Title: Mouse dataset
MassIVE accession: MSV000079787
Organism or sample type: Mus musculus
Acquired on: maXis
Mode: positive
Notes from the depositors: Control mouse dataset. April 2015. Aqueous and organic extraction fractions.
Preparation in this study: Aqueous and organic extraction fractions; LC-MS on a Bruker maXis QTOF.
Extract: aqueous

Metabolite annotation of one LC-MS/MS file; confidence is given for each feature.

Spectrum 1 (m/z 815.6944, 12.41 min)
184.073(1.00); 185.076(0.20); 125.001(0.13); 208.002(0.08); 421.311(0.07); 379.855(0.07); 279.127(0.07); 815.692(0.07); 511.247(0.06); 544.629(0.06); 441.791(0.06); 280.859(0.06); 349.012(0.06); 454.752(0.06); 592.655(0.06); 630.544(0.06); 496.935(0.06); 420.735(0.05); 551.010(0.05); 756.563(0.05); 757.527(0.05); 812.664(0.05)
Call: sphingomyelin; SM 42:1;O2; C47H95N2O6P; [M+H]+.
Fragment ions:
184.073 = C5H15NO4P+
421.311 = C29H41O2+
815.692 = C47H96N2O6P+ (precursor)

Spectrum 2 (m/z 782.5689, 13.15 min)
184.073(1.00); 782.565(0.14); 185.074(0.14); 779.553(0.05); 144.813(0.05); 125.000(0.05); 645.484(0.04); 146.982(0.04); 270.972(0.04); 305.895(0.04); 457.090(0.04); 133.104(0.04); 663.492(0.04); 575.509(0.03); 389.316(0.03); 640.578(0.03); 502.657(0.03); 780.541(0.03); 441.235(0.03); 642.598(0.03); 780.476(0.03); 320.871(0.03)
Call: Ion C44H81NO8P+, likely [M+H]+ of C44H80NO8P; structure open. Likely class: Glycerophospholipids.
Fragment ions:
125.000 = C2H6O4P+
184.073 = C5H15NO4P+
782.565 = C44H81NO8P+ (precursor)

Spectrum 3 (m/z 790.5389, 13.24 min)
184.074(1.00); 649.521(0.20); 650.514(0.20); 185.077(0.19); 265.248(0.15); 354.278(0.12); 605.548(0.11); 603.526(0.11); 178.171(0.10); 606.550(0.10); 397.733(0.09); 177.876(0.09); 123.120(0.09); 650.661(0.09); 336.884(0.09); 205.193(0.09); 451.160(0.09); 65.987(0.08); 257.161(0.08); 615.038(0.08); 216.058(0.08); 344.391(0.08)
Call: Tentative composition C45H77NO8P+. Likely class: Glycerophospholipids.
Fragment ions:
184.074 = C12H10NO+
205.193 = C15H25+
605.548 = C39H73O4+ (loss of C6H4NO4P)
649.521 = C43H69O4+ (loss of C2H8NO4P)

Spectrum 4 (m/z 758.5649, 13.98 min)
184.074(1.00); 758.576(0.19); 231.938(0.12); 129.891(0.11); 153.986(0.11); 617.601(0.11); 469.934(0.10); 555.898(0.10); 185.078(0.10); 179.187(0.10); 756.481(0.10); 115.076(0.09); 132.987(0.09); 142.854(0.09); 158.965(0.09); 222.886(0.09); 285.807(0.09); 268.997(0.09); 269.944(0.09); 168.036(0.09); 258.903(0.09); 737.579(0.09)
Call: Fragments are those of a phosphatidylcholine. Mass fits PC 34:2, C42H80NO8P, as [M+H]+. Sum composition; the individual chains are not resolved.
Fragment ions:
184.074 = C5H15NO4P+
758.576 = C42H81NO8P+ (precursor)
